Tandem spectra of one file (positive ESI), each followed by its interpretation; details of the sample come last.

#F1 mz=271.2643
- Masse 55.0553 Int. 92 = C4H7+
- Masse 57.0710 Int. 575 = C4H9+
- Masse 67.0554 Int. 36 = C5H7+
- Masse 69.0708 Int. 231 = C5H9+
- Masse 71.0501 Int. 25 = C4H7O+
- Masse 71.0865 Int. 347 = C5H11+
- Masse 73.0657 Int. 39 = C4H9O+
- Masse 81.0707 Int. 84 = C6H9+
- Masse 83.0863 Int. 227 = C6H11+
- Masse 85.1021 Int. 189 = C6H13+
- Masse 89.0605 Int. 50
- Masse 95.0864 Int. 96 = C7H11+
- Masse 97.0656 Int. 39 = C6H9O+
- Masse 97.1019 Int. 156 = C7H13+
- Masse 103.0760 Int. 358 = C5H11O2+
- Masse 107.0862 Int. 37 = C8H11+
- Masse 109.1020 Int. 45 = C8H13+
- Masse 111.0811 Int. 50 = C7H11O+
- Masse 111.1179 Int. 33 = C8H15+
- Masse 117.0916 Int. 315 = C6H13O2+
- Masse 121.1017 Int. 46 = C9H13+
- Masse 123.1178 Int. 24 = C9H15+
- Masse 125.0966 Int. 21
- Masse 131.1067 Int. 75 = C7H15O2+
- Masse 135.1171 Int. 32 = C10H15+
- Masse 139.1123 Int. 22
- Masse 149.1328 Int. 29 = C11H17+
- Masse 271.2633 Int. 999 = C17H35O2+ precursor
Result: Ion C17H35O2+, likely [M+H]+ of C17H34O2; structure open. Retention time: 3003 s.
Possible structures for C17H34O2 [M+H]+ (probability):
  0.38 Methyl hexadecanoate, CCCCCCCCCCCCCCCC(=O)OC
  0.62 other

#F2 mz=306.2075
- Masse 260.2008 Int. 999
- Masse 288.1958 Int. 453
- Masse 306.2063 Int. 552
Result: Unassigned. Retention time: 3010 s.

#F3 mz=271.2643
- Masse 55.0553 Int. 102 = C4H7+
- Masse 57.0710 Int. 348 = C4H9+
- Masse 59.0500 Int. 26 = C3H7O+
- Masse 67.0553 Int. 20 = C5H7+
- Masse 69.0709 Int. 158 = C5H9+
- Masse 71.0865 Int. 220 = C5H11+
- Masse 73.0656 Int. 35 = C4H9O+
- Masse 81.0705 Int. 80 = C6H9+
- Masse 83.0863 Int. 185 = C6H11+
- Masse 85.1021 Int. 140 = C6H13+
- Masse 89.0603 Int. 29
- Masse 93.0705 Int. 19 = C7H9+
- Masse 95.0863 Int. 35 = C7H11+
- Masse 97.0654 Int. 39 = C6H9O+
- Masse 97.1019 Int. 114 = C7H13+
- Masse 103.0761 Int. 317 = C5H11O2+
- Masse 107.0859 Int. 39 = C8H11+
- Masse 109.1017 Int. 33 = C8H13+
- Masse 111.0811 Int. 17 = C7H11O+
- Masse 117.0916 Int. 166 = C6H13O2+
- Masse 125.0963 Int. 30 = C8H13O+
- Masse 131.1069 Int. 71 = C7H15O2+
- Masse 135.1172 Int. 33 = C10H15+
- Masse 137.0432 Int. 16
- Masse 139.1120 Int. 33 = C9H15O+
- Masse 149.1323 Int. 25
- Masse 183.0122 Int. 17
- Masse 271.2632 Int. 999 = C17H35O2+ precursor
Result: Ion C17H35O2+, likely [M+H]+ of C17H34O2; structure open. Retention time: 3017 s.
Possible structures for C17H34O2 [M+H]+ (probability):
  0.38 Methyl hexadecanoate, CCCCCCCCCCCCCCCC(=O)OC
  0.62 other

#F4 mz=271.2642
- Masse 55.0553 Int. 104 = C4H7+
- Masse 57.0710 Int. 498 = C4H9+
- Masse 59.0502 Int. 26 = C3H7O+
- Masse 69.0709 Int. 261 = C5H9+
- Masse 71.0865 Int. 267 = C5H11+
- Masse 73.0658 Int. 39 = C4H9O+
- Masse 79.0040 Int. 18
- Masse 81.0710 Int. 79 = C6H9+
- Masse 83.0864 Int. 140 = C6H11+
- Masse 85.1019 Int. 161 = C6H13+
- Masse 89.0606 Int. 99
- Masse 95.0864 Int. 36 = C7H11+
- Masse 97.0656 Int. 27 = C6H9O+
- Masse 97.1019 Int. 116 = C7H13+
- Masse 103.0760 Int. 405 = C5H11O2+
- Masse 111.0812 Int. 39 = C7H11O+
- Masse 117.0917 Int. 228 = C6H13O2+
- Masse 121.1014 Int. 32 = C9H13+
- Masse 125.0961 Int. 47 = C8H13O+
- Masse 131.1069 Int. 51 = C7H15O2+
- Masse 135.1168 Int. 34 = C10H15+
- Masse 139.1123 Int. 25 = C9H15O+
- Masse 149.1329 Int. 47 = C11H17+
- Masse 265.2427 Int. 21
- Masse 271.2632 Int. 999 = C17H35O2+ precursor
Result: Ion C17H35O2+, likely [M+H]+ of C17H34O2; structure open. Retention time: 3006 s.
Possible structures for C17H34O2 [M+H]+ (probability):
  0.38 Methyl hexadecanoate, CCCCCCCCCCCCCCCC(=O)OC
  0.62 other

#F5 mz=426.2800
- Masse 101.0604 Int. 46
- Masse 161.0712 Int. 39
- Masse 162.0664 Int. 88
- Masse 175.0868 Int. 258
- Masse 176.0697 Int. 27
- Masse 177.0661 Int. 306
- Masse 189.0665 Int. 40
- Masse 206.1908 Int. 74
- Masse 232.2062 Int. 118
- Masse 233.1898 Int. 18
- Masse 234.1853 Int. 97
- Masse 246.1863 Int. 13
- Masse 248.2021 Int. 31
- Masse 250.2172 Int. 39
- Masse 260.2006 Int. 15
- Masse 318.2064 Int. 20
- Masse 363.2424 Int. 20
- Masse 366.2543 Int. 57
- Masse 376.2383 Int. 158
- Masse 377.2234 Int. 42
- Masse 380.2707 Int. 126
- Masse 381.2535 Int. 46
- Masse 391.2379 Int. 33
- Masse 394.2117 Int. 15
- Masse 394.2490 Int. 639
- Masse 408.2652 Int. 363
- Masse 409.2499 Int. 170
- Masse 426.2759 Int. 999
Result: No annotation. Retention time: 3008 s.

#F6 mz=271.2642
- Masse 55.0553 Int. 99 = C4H7+
- Masse 57.0710 Int. 465 = C4H9+
- Masse 67.0552 Int. 23 = C5H7+
- Masse 69.0708 Int. 249 = C5H9+
- Masse 71.0865 Int. 297 = C5H11+
- Masse 73.0656 Int. 40 = C4H9O+
- Masse 81.0705 Int. 88 = C6H9+
- Masse 83.0865 Int. 212 = C6H11+
- Masse 85.1021 Int. 155 = C6H13+
- Masse 89.0606 Int. 50
- Masse 95.0862 Int. 76 = C7H11+
- Masse 97.0655 Int. 97 = C6H9O+
- Masse 97.1020 Int. 166 = C7H13+
- Masse 101.0600 Int. 27 = C5H9O2+
- Masse 101.9311 Int. 19
- Masse 103.0760 Int. 333 = C5H11O2+
- Masse 111.0811 Int. 27 = C7H11O+
- Masse 117.0912 Int. 160 = C6H13O2+
- Masse 121.1016 Int. 21 = C9H13+
- Masse 125.0965 Int. 27 = C8H13O+
- Masse 131.1069 Int. 34 = C7H15O2+
- Masse 139.1120 Int. 23 = C9H15O+
- Masse 145.1230 Int. 26 = C8H17O2+
- Masse 149.1334 Int. 24 = C11H17+
- Masse 167.1432 Int. 21
- Masse 187.1703 Int. 22 = C11H23O2+
- Masse 196.9709 Int. 21
- Masse 271.2632 Int. 999 = C17H35O2+ precursor
Result: Ion C17H35O2+, likely [M+H]+ of C17H34O2; structure open. Class: Fatty Acyls. Retention time: 3010 s.
Possible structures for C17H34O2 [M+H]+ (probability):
  0.38 Methyl hexadecanoate, CCCCCCCCCCCCCCCC(=O)OC
  0.62 other

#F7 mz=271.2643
- Masse 55.0552 Int. 130 = C4H7+
- Masse 57.0710 Int. 570 = C4H9+
- Masse 59.0500 Int. 27 = C3H7O+
- Masse 67.0550 Int. 25 = C5H7+
- Masse 69.0709 Int. 171 = C5H9+
- Masse 71.0865 Int. 331 = C5H11+
- Masse 73.0657 Int. 26 = C4H9O+
- Masse 81.0708 Int. 47 = C6H9+
- Masse 83.0862 Int. 205 = C6H11+
- Masse 85.0653 Int. 23 = C5H9O+
- Masse 85.1017 Int. 181 = C6H13+
- Masse 89.0603 Int. 29
- Masse 93.0707 Int. 40 = C7H9+
- Masse 95.0861 Int. 94 = C7H11+
- Masse 95.9226 Int. 22
- Masse 97.0653 Int. 29 = C6H9O+
- Masse 97.1019 Int. 179 = C7H13+
- Masse 103.0759 Int. 365 = C5H11O2+
- Masse 107.0860 Int. 29 = C8H11+
- Masse 109.1022 Int. 25 = C8H13+
- Masse 117.0914 Int. 194 = C6H13O2+
- Masse 121.1018 Int. 28 = C9H13+
- Masse 131.1066 Int. 43 = C7H15O2+
- Masse 135.1170 Int. 37 = C10H15+
- Masse 149.1316 Int. 24
- Masse 153.1265 Int. 31
- Masse 163.1475 Int. 26
- Masse 271.2632 Int. 999 = C17H35O2+ precursor
Result: Ion C17H35O2+, likely [M+H]+ of C17H34O2; structure open. Retention time: 3004 s.
Possible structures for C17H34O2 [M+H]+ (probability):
  0.38 Methyl hexadecanoate, CCCCCCCCCCCCCCCC(=O)OC
  0.62 other

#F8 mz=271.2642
- Masse 55.0553 Int. 109 = C4H7+
- Masse 57.0710 Int. 472 = C4H9+
- Masse 59.0502 Int. 15
- Masse 67.0553 Int. 19
- Masse 69.0708 Int. 192 = C5H9+
- Masse 71.0501 Int. 20 = C4H7O+
- Masse 71.0864 Int. 254 = C5H11+
- Masse 73.0656 Int. 22 = C4H9O+
- Masse 81.0706 Int. 75 = C6H9+
- Masse 83.0863 Int. 150 = C6H11+
- Masse 85.1018 Int. 117 = C6H13+
- Masse 89.0603 Int. 32
- Masse 95.0860 Int. 69 = C7H11+
- Masse 97.0655 Int. 38 = C6H9O+
- Masse 97.1018 Int. 146 = C7H13+
- Masse 103.0760 Int. 334 = C5H11O2+
- Masse 111.0807 Int. 32 = C7H11O+
- Masse 111.1167 Int. 20 = C8H15+
- Masse 115.0758 Int. 19 = C6H11O2+
- Masse 117.0916 Int. 164 = C6H13O2+
- Masse 121.1013 Int. 39 = C9H13+
- Masse 125.0965 Int. 32 = C8H13O+
- Masse 131.1068 Int. 69 = C7H15O2+
- Masse 135.1170 Int. 30 = C10H15+
- Masse 139.1125 Int. 24 = C9H15O+
- Masse 225.1127 Int. 20
- Masse 245.7463 Int. 19
- Masse 271.2631 Int. 999 = C17H35O2+ precursor
Result: Ion C17H35O2+, likely [M+H]+ of C17H34O2; structure open. Retention time: 3016 s.
Possible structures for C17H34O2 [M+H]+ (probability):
  0.38 Methyl hexadecanoate, CCCCCCCCCCCCCCCC(=O)OC
  0.62 other

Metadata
Species: Streptomyces coelicolor
MS platform: Diones UltiMate 3000
Preparation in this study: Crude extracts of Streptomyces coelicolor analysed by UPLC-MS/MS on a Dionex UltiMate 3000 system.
Study: Streptomyces data August 2019
